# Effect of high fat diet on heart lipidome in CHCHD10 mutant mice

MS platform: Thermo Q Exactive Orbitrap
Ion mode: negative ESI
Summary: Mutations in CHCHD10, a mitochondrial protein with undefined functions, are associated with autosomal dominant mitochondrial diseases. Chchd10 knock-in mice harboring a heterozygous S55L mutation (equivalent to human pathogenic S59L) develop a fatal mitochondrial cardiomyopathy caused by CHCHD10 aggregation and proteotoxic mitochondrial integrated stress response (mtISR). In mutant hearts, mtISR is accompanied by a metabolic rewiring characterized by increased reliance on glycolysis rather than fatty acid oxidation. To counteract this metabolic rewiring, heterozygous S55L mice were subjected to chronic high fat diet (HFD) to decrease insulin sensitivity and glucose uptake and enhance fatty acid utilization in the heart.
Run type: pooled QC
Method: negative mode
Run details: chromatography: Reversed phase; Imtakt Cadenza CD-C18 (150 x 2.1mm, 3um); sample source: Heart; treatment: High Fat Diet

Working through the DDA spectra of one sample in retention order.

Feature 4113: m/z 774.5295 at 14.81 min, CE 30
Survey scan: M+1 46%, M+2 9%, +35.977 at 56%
714.5059 15 C39H73NO8P- (loss of C2H4O2)
611.3326 8
279.2327 100 C18H31O2-
253.2175 9 C16H29O2-
227.2023 53 C14H27O2-
Assignment: phosphatidylcholine; PC 14:0_18:2; C40H76NO8P; [M+HCOO]-.

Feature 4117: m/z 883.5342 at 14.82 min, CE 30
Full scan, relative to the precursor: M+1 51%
883.5322 54 C47H80O13P- precursor
861.5486 3
579.2936 9 C27H48O11P-
522.2617 3
417.2404 12 C21H38O6P-
329.2491 3
303.2331 63 C20H31O2-
297.0385 3
281.2486 100 C18H33O2-
259.2426 4
259.0235 5
255.2338 4
241.0118 69 C6H10O8P-
223.0016 14 C6H8O7P-
189.1524 2
152.9961 25 C3H6O5P-
96.9697 10 H2O4P-
78.9589 31 O3P-
Assignment: [M-H]- of PI 18:1_20:4, C47H81O13P (rule-based lipid annotation).

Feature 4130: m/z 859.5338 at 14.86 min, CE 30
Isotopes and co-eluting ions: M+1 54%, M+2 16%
859.5333 59 C45H80O13P- precursor
579.2932 8 C27H48O11P-
417.2399 7 C21H38O6P-
297.0389 4
281.2486 100 C18H33O2-
279.2329 90 C18H31O2-
259.0228 3
241.0119 50 C6H10O8P-
223.0013 11 C6H8O7P-
152.9958 22 C3H6O5P-
96.9695 8 H2O4P-
78.9590 25 O3P-
Assignment: phosphatidylinositol; PI 18:1_18:2; C45H81O13P; [M-H]-.

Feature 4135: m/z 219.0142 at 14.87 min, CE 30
152.9426 7
136.9412 7
129.0192 100 C5H5O4- (loss of C2H2O4)
122.9112 8
111.0088 61 C5H3O3- (loss of C2H4O5)
99.0085 54 C4H3O3- (loss of C3H4O5)
85.0294 16 C4H5O2- (loss of C3H2O6)
83.0139 28 C4H3O2- (loss of C3H4O6)
73.0294 15 C3H5O2- (loss of C4H2O6)
71.0137 51 C3H3O2- (loss of C4H4O6)
68.9978 6 C3HO2- (loss of C4H6O6)
59.9047 7
57.0341 30 C3H5O- (loss of C4H2O7)
Assignment: Composition C7H7O8-; not identified further. Confidence 0.99.

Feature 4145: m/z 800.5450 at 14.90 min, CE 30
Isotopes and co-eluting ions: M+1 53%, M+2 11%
740.5234 28 C41H75NO8P- (loss of C2H4O2)
478.2926 2
279.2645 2
279.2329 100 C18H31O2-
253.2172 53 C16H29O2-
224.0691 4
168.0429 4 C4H11NO4P-
Assignment: Head-group and chain ions give phosphatidylcholine: PC 16:1_18:2, C42H78NO8P, [M+HCOO]-.

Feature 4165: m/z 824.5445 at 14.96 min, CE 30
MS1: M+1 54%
764.5185 66
761.4273 15
693.2432 15
530.3553 14
480.3030 16
439.1118 13
420.9285 13
303.2333 71 C20H31O2-
301.2164 78 C20H29O2-
257.2270 15 C19H29-
255.2324 100 C16H31O2-
253.2177 26 C16H29O2-
168.0435 16 C4H11NO4P-
84.0691 11
61.0677 10
59.0136 11 C2H3O2-
Assignment: [M+HCOO]- of PC 36:5, C44H78NO8P. Confidence 0.94.

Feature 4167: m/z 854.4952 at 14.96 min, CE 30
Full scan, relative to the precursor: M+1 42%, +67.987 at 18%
794.5394 9
786.5013 35
707.7339 6
453.3406 6
350.1438 7
327.2325 50 C22H31O2-
305.2394 8
304.2361 13
303.2328 20 C20H31O2-
298.9770 6
283.2438 28 C21H31-
281.2372 6
280.2371 8
279.2330 100 C18H31O2-
229.1983 6
191.1809 6 C14H23-
149.1295 6
136.9019 6
Assignment: [M-H+HCOONa]- of PE 40:8, C45H74NO8P. This ion alone may not settle the call. Confidence 0.92.

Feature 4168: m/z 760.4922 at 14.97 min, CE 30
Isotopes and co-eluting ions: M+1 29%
327.2317 31
314.2032 15
283.2428 20 C21H31-
273.1191 13
253.2174 100 C16H29O2-
196.0386 17 C5H11NO5P-
140.8895 12
60.9425 11
Assignment: [M-H]- of PE 16:1_22:6, C43H72NO8P (rule-based lipid annotation). Double-bond positions are not determined.

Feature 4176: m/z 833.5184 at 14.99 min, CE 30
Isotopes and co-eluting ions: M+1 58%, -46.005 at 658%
833.5232 61 C43H78O13P- precursor
737.6883 4
565.5881 4
523.8850 4
391.2254 15 C19H36O6P-
281.2483 5 C18H33O2-
279.2328 100 C18H31O2-
279.2040 7
255.2328 99 C16H31O2-
241.0118 64 C6H10O8P-
223.0019 13 C6H8O7P-
164.8071 4
152.9957 25 C3H6O5P-
137.1206 4
110.1408 4
96.9693 7 H2O4P-
78.9590 30 O3P-
Assignment: Level 3: PI 16:0_18:2 | C43H79O13P | [M-H]-. Chain lengths come from the fragments; sn-positions and double-bond positions are open.

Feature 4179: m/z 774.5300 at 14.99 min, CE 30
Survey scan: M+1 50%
714.5025 29
279.2339 20
255.2332 94 C16H31O2-
251.2026 100
227.2023 20 C14H27O2-
102.9471 11
99.0453 12 C5H7O2-
61.0903 10
Assignment: [M+HCOO]- of PC 32:2, C40H76NO8P. Confidence 0.94.

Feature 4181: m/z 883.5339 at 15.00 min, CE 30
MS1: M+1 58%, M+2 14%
883.5334 61 C47H80O13P- precursor
635.4374 4
614.6352 3
579.2933 12 C27H48O11P-
429.7361 3
417.2393 11
303.2331 75 C20H31O2-
297.0397 4 C16H9O6-
281.2485 100 C18H33O2-
241.0118 71 C6H10O8P-
223.0013 18 C6H8O7P-
152.9957 32 C3H6O5P-
96.9695 5 H2O4P-
78.9590 31 O3P-
59.0134 4
Assignment: phosphatidylinositol; PI 18:1_20:4; C47H81O13P; [M-H]-.

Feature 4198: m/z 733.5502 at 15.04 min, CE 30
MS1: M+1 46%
673.5287 100 C37H74N2O6P- (loss of C2H4O2)
547.1267 4
190.8568 4
168.0431 71 C4H11NO4P-
119.8816 3
78.9589 49 O3P-
Assignment: [M+HCOO]- of SM 33:1;O2, C38H77N2O6P (rule-based lipid annotation).

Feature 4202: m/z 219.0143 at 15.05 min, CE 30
219.0131 13 C7H7O8- precursor
173.0090 13 C6H5O6- (loss of CH2O2)
129.0191 100 C5H5O4- (loss of C2H2O4)
111.0085 98 C5H3O3- (loss of C2H4O5)
99.0086 73 C4H3O3- (loss of C3H4O5)
85.0293 45 C4H5O2- (loss of C3H2O6)
83.0140 20 C4H3O2- (loss of C3H4O6)
73.0294 19 C3H5O2- (loss of C4H2O6)
71.0136 77 C3H3O2- (loss of C4H4O6)
57.0341 58 C3H5O- (loss of C4H2O7)
Assignment: Composition C7H7O8-; not identified further. Confidence 0.99.

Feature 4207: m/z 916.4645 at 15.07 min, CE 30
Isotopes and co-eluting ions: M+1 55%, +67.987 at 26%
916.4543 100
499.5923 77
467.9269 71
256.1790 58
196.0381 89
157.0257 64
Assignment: No annotation.

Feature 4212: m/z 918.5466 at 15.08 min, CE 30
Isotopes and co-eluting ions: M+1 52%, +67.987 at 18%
640.7474 5
320.9377 5
279.2339 5 C18H31O2-
112.9856 100 C2H2NaO4-
Assignment: Composition C48H82NNaO12P-; not identified further. This ion alone may not settle the call. Confidence 0.96.

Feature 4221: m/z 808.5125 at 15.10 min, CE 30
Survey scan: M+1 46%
721.4747 9
551.9287 5
545.4984 4
458.2941 4
417.2440 7 C28H33O3-
371.8937 5
303.7389 4
303.2328 6 C20H31O2-
289.7477 5
281.2486 100 C18H33O2-
152.9958 46 C3H6O5P-
151.1909 4
126.0619 4
78.9590 25 O3P-
Assignment: Likely formula C44H76NO10P ([M-H]-, ion C44H75NO10P-). Likely class: Glycerophospholipids. Confidence 0.95.

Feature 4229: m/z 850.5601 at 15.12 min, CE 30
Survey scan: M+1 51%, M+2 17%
790.5406 34 C45H77NO8P- (loss of C2H4O2)
504.3081 6 C25H47NO7P-
303.2330 100 C20H31O2-
279.2330 71 C18H31O2-
259.2433 10 C19H31-
224.0695 5 C7H15NO5P-
168.0435 7 C4H11NO4P-
78.9590 3
59.0134 4 C2H3O2-
Assignment: Lipid: PC 18:2_20:4 (C46H80NO8P, [M+HCOO]-).

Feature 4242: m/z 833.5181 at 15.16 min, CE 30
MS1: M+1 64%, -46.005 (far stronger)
833.5214 82 C43H78O13P- precursor
419.2550 9
399.0777 9
362.0422 8
284.2670 9
283.2643 100 C18H35O2-
279.2332 47 C18H31O2-
255.2329 59 C16H31O2-
251.2021 34 C16H27O2-
241.0111 63 C6H10O8P-
223.0014 8 C6H8O7P-
152.9958 53 C3H6O5P-
142.0876 7
78.9590 39 O3P-
Assignment: phosphatidylinositol; PI 34:2; C43H79O13P; [M-H]-.

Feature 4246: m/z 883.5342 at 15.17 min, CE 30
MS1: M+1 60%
883.5345 65 C47H80O13P- precursor
578.4301 7
495.4920 6 C36H63-
482.9889 8
470.0472 7
417.2403 8 C21H38O6P-
315.0502 6 C16H11O7-
303.2318 44
301.2190 21
297.0383 8 C9H14O9P-
283.2640 38 C18H35O2-
281.2482 100 C18H33O2-
241.0125 92 C6H10O8P-
223.0019 12 C6H8O7P-
152.9961 29 C3H6O5P-
145.0004 7
78.9589 38 O3P-
59.0133 7 C2H3O2-
Assignment: [M-H]- of PI 18:1_20:4, C47H81O13P (rule-based lipid annotation).

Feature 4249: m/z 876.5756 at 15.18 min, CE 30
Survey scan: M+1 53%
816.5577 29
707.7534 2
504.3100 3
329.2487 100 C22H33O2-
285.2581 10 C21H33-
280.2357 4
279.2331 86 C18H31O2-
224.0696 2
168.0430 10 C4H11NO4P-
133.0460 2
78.9590 5 O3P-
Assignment: phosphatidylcholine; PC 18:2_22:5; C48H82NO8P; [M+HCOO]-. Chain lengths come from the fragments; sn-positions and double-bond positions are open.

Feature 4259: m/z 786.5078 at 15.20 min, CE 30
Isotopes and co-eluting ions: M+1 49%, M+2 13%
786.5078 13 C45H73NO8P- precursor
476.2755 9
327.2330 55 C22H31O2-
303.2331 8 C20H31O2-
283.2431 25 C21H31-
279.2645 2
279.2329 100 C18H31O2-
229.1959 5 C17H25-
196.0383 9 C5H11NO5P-
140.0116 12 C2H7NO4P-
78.9589 7 O3P-
59.0133 6 C2H3O2-
Assignment: Head-group and chain ions give phosphatidylethanolamine: PE 18:2_22:6, C45H74NO8P, [M-H]-.

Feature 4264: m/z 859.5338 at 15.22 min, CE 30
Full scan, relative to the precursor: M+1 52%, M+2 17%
859.5375 46 C45H80O13P- precursor
592.0820 5
417.2407 7 C21H38O6P-
281.2489 100 C18H33O2-
281.2194 6
279.2325 74 C18H31O2-
241.0119 64 C6H10O8P-
223.0014 7 C6H8O7P-
152.9964 26 C3H6O5P-
118.8602 3
78.9589 22 O3P-
63.9404 3
63.0784 3
61.9289 4
53.9557 3
Assignment: Fragments are those of a phosphatidylinositol. Mass fits PI 18:1_18:2, C45H81O13P, as [M-H]-.

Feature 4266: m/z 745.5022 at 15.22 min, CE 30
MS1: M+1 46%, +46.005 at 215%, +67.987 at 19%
745.4987 34 C40H74O10P- precursor
307.2638 19 C20H35O2-
281.2486 100 C18H33O2-
253.2170 33 C16H29O2-
245.2412 10
196.1316 9
152.9958 10 C3H6O5P-
130.0448 8
85.9402 9
53.9028 6
Assignment: Head-group and chain ions give phosphatidylglycerol (or its isomer BMP): PG 16:1_18:1, C40H75O10P, [M-H]-.

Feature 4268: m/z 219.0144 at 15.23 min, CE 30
129.0195 100 C5H5O4- (loss of C2H2O4)
111.0086 68 C5H3O3- (loss of C2H4O5)
99.0085 53 C4H3O3- (loss of C3H4O5)
97.0039 9
85.0293 24 C4H5O2- (loss of C3H2O6)
83.0137 19 C4H3O2- (loss of C3H4O6)
81.0948 10
73.0296 21 C3H5O2- (loss of C4H2O6)
71.9173 8
71.0138 75 C3H3O2- (loss of C4H4O6)
59.9456 8
57.0341 40 C3H5O- (loss of C4H2O7)
Assignment: Composition C7H7O8-; not identified further. Confidence 0.99.

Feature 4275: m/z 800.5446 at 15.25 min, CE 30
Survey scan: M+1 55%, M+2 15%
740.5239 26 C41H75NO8P- (loss of C2H4O2)
478.2923 2
305.2493 3
281.2477 6 C18H33O2-
279.2644 3
279.2331 100 C18H31O2-
277.2173 11 C18H29O2-
255.2330 16 C16H31O2-
253.2171 43 C16H29O2-
251.2010 6 C16H27O2-
224.0701 6 C7H15NO5P-
78.9591 2
Assignment: Fragments are those of a phosphatidylcholine. Mass fits PC 16:1_18:2, C42H78NO8P, as [M+HCOO]-. Chain lengths come from the fragments; sn-positions and double-bond positions are open.

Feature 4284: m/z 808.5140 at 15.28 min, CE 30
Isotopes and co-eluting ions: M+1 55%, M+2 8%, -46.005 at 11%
721.4717 12
597.3425 10 C31H52NO8P-•
507.8316 10
417.2417 12 C21H38O6P-
385.3795 9
303.2338 19 C20H31O2-
281.2481 100 C18H33O2-
249.0226 9
152.9960 55 C3H6O5P-
78.9591 13 O3P-
60.9725 7
59.9796 7
52.0668 7
Assignment: Composition C44H75NO10P-; not identified further. Likely class: Glycerophospholipids. Confidence 0.99.

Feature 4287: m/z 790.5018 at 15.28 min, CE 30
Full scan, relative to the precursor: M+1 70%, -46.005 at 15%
790.5129 6
751.3307 6
723.5858 4
703.4642 26
684.4375 5
633.2949 5
588.4222 5
577.9556 4
393.2409 23 C19H38O6P-
375.2309 100 C19H36O5P-
239.2380 82 C16H31O-
172.9953 4
113.1104 4
108.9184 4
78.9590 46 O3P-
Assignment: Composition C44H73NO9P-; not identified further. Likely class: Glycerophospholipids. Confidence 0.99.

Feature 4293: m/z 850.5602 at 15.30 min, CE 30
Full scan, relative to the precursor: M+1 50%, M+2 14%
809.7267 2
790.5381 42 C45H77NO8P- (loss of C2H4O2)
759.0803 2
504.3092 8 C25H47NO7P-
304.2384 2
303.2329 100 C20H31O2-
301.2162 2
281.2485 3
279.2329 70 C18H31O2-
259.2426 10 C19H31-
255.2337 3
224.0697 7 C7H15NO5P-
168.0430 8 C4H11NO4P-
78.9587 3
Assignment: [M+HCOO]- of PC 18:2_20:4, C46H80NO8P (rule-based lipid annotation).

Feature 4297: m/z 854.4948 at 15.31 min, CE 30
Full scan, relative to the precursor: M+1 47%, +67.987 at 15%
810.5582 13
786.5015 39
488.4489 11
459.2987 12 C27H41NO5-•
419.9137 11
327.2328 56 C22H31O2-
296.2736 10
283.2430 21 C21H31-
279.2329 100 C18H31O2-
196.0367 11 C9H8O5-•
129.1262 9
110.8771 8
64.9997 9
Assignment: [M-H+HCOONa]- of PE 40:8, C45H74NO8P. This ion alone may not settle the call. Confidence 0.91.
